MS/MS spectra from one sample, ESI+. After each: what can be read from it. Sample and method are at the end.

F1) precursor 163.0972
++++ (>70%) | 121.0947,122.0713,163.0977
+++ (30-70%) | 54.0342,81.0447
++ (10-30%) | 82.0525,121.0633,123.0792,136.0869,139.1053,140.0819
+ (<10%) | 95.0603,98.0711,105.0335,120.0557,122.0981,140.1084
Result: The ion is C8H11N4+. RT = 11.9 min.
Peak assignments: 54.0342: C3H4N+ | 81.0447: C4H5N2+ loss of C4H6N2 | 95.0603: C5H7N2+ loss of C3H4N2 | 98.0711: C4H8N3+ loss of C4H3N | 120.0557: C6H6N3+ loss of C2H5N | 121.0633: C6H7N3+• | 122.0713: C6H8N3+ loss of C2H3N | 123.0792: C6H9N3+• | 136.0869: C7H10N3+ loss of HCN | 163.0977: precursor

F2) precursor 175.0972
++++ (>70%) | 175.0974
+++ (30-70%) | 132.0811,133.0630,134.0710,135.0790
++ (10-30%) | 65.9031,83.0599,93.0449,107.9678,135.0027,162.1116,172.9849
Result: The ion is C9H11N4+. RT = 11.8 min.
Peak assignments: 83.0599: C4H7N2+ loss of C5H4N2 | 93.0449: C5H5N2+ loss of C4H6N2 | 133.0630: C7H7N3+• | 134.0710: C7H8N3+ loss of C2H3N | 135.0790: C7H9N3+• | 175.0974: precursor

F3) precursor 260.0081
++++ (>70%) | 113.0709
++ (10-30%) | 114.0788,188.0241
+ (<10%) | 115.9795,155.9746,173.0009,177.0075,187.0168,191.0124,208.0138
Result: Not annotated. RT = 12.8 min

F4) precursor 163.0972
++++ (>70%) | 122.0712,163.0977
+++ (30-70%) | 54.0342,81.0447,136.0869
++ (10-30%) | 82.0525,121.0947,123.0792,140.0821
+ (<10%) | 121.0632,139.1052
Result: The ion is C8H11N4+. RT = 11.8 min.
Peak assignments: 54.0342: C3H4N+ | 81.0447: C4H5N2+ loss of C4H6N2 | 122.0712: C6H8N3+ loss of C2H3N | 123.0792: C6H9N3+• | 136.0869: C7H10N3+ loss of HCN | 163.0977: precursor

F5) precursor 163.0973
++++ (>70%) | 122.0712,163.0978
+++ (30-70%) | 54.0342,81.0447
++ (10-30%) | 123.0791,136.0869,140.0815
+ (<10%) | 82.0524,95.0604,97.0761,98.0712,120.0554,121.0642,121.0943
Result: The ion is C8H11N4+. RT = 11.7 min.
Peak assignments: 54.0342: C3H4N+ | 81.0447: C4H5N2+ loss of C4H6N2 | 95.0604: C5H7N2+ loss of C3H4N2 | 97.0761: C5H9N2+ loss of C3H2N2 | 98.0712: C4H8N3+ loss of C4H3N | 120.0554: C6H6N3+ loss of C2H5N | 122.0712: C6H8N3+ loss of C2H3N | 123.0791: C6H9N3+• | 136.0869: C7H10N3+ loss of HCN | 163.0978: precursor

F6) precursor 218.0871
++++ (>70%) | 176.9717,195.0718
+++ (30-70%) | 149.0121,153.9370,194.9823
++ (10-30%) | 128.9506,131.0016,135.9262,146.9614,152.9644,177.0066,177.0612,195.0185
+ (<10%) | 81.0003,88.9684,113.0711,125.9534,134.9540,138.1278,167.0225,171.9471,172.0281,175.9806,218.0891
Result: Not annotated. RT = 12.3 min

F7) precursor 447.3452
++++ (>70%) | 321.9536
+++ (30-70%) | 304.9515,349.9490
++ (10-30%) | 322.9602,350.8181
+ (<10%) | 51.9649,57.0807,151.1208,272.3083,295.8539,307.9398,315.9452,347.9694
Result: No annotation. RT = 13.0 min

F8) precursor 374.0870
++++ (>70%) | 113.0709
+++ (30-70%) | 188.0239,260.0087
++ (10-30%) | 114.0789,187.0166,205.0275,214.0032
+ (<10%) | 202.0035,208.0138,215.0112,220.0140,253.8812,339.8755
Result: Not annotated. RT = 12.3 min

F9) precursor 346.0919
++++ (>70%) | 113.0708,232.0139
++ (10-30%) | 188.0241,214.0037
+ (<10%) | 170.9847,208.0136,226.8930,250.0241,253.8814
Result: Unassigned. RT = 12.3 min

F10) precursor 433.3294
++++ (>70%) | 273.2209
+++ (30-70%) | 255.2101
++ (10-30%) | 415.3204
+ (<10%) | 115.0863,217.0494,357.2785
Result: The ion is C27H45O4+. RT = 12.2 min.
Peak assignments: 255.2101: C19H27+ | 273.2209: C19H29O+ | 357.2785: C24H37O2+ loss of C3H8O2 | 415.3204: C27H43O3+ loss of H2O

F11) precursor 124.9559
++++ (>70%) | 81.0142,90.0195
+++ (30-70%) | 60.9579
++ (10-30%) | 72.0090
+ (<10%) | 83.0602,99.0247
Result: Not annotated. RT = 12.1 min

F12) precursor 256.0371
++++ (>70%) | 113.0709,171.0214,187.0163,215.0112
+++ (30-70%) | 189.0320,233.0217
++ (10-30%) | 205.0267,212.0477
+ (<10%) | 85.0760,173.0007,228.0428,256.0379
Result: Level 4: C9H10N3O4S+. RT = 13.1 min.
Peak assignments: 171.0214: C6H7N2O2S+ loss of C3H3NO2 | 173.0007: C5H5N2O3S+ loss of C4H5NO | 187.0163: C6H7N2O3S+ loss of C3H3NO | 189.0320: C6H9N2O3S+ loss of C3HNO | 212.0477: C8H10N3O2S+ loss of CO2 | 215.0112: C7H7N2O4S+ loss of C2H3N | 228.0428: C8H10N3O3S+ loss of CO | 256.0379: precursor

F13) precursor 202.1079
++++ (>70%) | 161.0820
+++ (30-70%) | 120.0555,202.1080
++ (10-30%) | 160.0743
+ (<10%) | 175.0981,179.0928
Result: The ion is C10H12N5+. RT = 11.7 min.
Peak assignments: 120.0555: C6H6N3+ loss of C4H6N2 | 160.0743: C8H8N4+• | 161.0820: C8H9N4+ loss of C2H3N | 175.0981: C9H11N4+ loss of HCN | 202.1080: precursor

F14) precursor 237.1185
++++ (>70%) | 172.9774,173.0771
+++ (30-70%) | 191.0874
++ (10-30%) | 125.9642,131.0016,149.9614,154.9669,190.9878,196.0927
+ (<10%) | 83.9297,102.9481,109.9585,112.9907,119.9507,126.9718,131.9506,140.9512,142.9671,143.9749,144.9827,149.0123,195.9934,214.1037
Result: No confident match or formula. RT = 12.1 min

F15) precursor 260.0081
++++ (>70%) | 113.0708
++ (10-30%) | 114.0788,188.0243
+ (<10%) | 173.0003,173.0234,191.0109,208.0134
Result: Unassigned. RT = 12.4 min

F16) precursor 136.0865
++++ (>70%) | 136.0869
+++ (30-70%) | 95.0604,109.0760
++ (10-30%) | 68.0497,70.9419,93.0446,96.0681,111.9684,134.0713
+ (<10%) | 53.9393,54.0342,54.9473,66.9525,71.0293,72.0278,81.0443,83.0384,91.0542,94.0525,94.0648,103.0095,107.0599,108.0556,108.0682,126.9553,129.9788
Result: The ion is C7H10N3+. RT = 11.9 min.
Peak assignments: 54.0342: C3H4N+ loss of C4H6N2 | 68.0497: C4H6N+ loss of C3H4N2 | 81.0443: C4H5N2+ loss of C3H5N | 93.0446: C5H5N2+ loss of C2H5N | 94.0648: C6H8N+ loss of CH2N2 | 95.0604: C5H7N2+ loss of C2H3N | 107.0599: C6H7N2+ loss of CH3N | 108.0556: C5H6N3+ loss of C2H4 | 108.0682: C6H8N2+• | 109.0760: C6H9N2+ loss of HCN | 136.0869: precursor

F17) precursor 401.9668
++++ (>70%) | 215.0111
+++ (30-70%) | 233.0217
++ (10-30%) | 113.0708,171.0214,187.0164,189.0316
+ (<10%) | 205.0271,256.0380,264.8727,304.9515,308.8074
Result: No annotation. RT = 12.8 min

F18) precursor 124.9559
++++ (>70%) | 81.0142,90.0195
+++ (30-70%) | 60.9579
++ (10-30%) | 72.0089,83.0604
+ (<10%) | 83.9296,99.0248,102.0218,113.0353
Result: No confident match or formula. RT = 12.2 min

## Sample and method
Organism or sample type: Capra hircus
Mass spectrometer: Q Exactive
Study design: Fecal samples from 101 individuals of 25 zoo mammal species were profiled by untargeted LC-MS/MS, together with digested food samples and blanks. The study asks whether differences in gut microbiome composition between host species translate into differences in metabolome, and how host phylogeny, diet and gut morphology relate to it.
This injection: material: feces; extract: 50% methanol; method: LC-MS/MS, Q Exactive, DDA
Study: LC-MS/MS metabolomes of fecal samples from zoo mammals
